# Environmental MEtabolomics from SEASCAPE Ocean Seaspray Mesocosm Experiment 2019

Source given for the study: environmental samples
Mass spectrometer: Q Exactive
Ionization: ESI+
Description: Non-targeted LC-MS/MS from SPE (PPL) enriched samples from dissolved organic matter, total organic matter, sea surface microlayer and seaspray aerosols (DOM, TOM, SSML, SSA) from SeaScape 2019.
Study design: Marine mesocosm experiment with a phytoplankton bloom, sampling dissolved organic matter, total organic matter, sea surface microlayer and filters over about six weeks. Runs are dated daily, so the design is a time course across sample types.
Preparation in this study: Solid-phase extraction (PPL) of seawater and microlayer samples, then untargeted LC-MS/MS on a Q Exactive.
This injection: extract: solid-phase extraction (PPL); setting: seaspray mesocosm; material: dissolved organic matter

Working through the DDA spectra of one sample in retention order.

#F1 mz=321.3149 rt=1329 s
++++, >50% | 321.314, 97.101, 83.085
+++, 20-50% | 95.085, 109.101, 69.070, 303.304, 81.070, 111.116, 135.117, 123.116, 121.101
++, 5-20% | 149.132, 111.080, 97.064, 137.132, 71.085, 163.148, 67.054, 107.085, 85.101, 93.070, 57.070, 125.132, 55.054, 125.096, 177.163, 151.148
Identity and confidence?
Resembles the [M+H-H2O]+ spectrum of FA 18:1 (m/z 265.2526); the precursor differs by +C4H8. 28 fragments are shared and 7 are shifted. That gives C22H41O+. Most simply C4H8 more (longer chain), position undetermined.
Fragment ions: 55.054: C4H7+; 57.070: C4H9+; 67.054: C5H7+; 69.070: C5H9+; 71.085: C5H11+; 81.070: C6H9+; 83.085: C6H11+; 85.101: C6H13+; 93.070: C7H9+; 95.085: C7H11+; 97.064: C6H9O+; 97.101: C7H13+; 107.085: C8H11+; 109.101: C8H13+; 111.080: C7H11O+; 111.116: C8H15+; 121.101: C9H13+; 123.116: C9H15+; 125.096: C8H13O+; 125.132: C9H17+; 135.117: C10H15+; 137.132: C10H17+; 149.132: C11H17+; 151.148: C11H19+; 163.148: C12H19+; 177.163: C13H21+; 303.304: C22H39+; 321.314: C22H41O+ (precursor)

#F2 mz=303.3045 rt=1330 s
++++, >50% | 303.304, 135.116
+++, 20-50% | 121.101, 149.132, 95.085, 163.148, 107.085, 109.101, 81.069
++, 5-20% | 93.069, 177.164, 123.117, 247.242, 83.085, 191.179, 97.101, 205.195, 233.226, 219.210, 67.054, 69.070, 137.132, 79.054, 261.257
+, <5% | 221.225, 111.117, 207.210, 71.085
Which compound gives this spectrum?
The ion is C22H39+.
Possible structures for C22H38 [M+H]+ (probability): CCC=CCC=CCC=CCC=CCCCCCCCCC (in silico) 0.11; not listed 0.89
Fragment ions: 67.054: C5H7+; 69.070: C5H9+; 79.054: C6H7+; 81.069: C6H9+; 83.085: C6H11+; 93.069: C7H9+; 95.085: C7H11+; 97.101: C7H13+; 107.085: C8H11+; 109.101: C8H13+; 111.117: C8H15+; 121.101: C9H13+; 123.117: C9H15+; 135.116: C10H15+; 137.132: C10H17+; 149.132: C11H17+; 163.148: C12H19+; 177.164: C13H21+; 191.179: C14H23+; 205.195: C15H25+; 207.210: C15H27+; 219.210: C16H27+; 221.225: C16H29+; 233.226: C17H29+; 247.242: C18H31+; 261.257: C19H33+; 303.304: C22H39+ (precursor)

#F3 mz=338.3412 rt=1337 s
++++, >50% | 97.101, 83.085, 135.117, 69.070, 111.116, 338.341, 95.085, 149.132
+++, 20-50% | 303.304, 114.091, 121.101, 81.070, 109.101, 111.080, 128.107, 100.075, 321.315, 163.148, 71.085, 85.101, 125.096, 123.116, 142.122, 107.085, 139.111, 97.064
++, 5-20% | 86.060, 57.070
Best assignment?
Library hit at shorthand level: FA 22:1 amide | C22H43NO | [M+H]+. The chain is known only by its carbons and double bonds.
Fragment ions: 57.070: C4H9+; 69.070: C5H9+; 71.085: C5H11+; 81.070: C6H9+; 83.085: C6H11+; 85.101: C6H13+; 86.060: C4H8NO+; 95.085: C7H11+; 97.064: C6H9O+; 97.101: C7H13+; 100.075: C5H10NO+; 107.085: C8H11+; 109.101: C8H13+; 111.080: C7H11O+; 111.116: C8H15+; 114.091: C6H12NO+; 121.101: C9H13+; 123.116: C9H15+; 125.096: C8H13O+; 128.107: C7H14NO+; 135.117: C10H15+; 139.111: C9H15O+; 142.122: C8H16NO+; 149.132: C11H17+; 163.148: C12H19+; 303.304: C22H39+; 321.315: C22H41O+; 338.341: C22H44NO+ (precursor)

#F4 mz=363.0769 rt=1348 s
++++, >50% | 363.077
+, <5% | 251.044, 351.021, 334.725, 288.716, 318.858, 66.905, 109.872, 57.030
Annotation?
No annotation.

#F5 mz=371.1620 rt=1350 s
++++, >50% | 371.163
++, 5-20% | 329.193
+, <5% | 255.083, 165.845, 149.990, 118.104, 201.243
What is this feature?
Unassigned.

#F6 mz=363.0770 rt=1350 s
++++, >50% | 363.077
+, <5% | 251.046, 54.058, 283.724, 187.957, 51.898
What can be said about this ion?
Unassigned.

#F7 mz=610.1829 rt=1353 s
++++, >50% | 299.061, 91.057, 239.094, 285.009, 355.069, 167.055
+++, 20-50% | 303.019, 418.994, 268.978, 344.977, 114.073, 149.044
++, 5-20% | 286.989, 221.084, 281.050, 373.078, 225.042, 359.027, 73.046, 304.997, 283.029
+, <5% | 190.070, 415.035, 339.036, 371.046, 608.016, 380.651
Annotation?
Not annotated.

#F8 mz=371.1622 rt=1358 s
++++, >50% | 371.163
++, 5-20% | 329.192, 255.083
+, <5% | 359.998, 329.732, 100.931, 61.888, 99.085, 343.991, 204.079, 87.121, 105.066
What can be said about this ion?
Unknown.

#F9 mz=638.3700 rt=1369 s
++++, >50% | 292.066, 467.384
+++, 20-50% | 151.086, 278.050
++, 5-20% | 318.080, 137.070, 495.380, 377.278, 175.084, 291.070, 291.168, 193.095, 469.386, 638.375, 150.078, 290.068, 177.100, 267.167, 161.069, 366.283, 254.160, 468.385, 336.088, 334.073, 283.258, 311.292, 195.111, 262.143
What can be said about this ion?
No annotation.

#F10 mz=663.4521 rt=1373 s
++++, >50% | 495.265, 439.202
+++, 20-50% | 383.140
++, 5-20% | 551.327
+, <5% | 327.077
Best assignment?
No confident match or formula.

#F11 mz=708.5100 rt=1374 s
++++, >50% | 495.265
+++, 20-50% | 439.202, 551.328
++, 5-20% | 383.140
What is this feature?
Unknown.

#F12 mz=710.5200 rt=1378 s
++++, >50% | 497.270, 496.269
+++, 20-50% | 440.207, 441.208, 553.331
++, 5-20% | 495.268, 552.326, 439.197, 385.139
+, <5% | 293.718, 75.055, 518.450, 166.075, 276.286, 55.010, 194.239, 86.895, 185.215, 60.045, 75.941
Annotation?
No annotation.
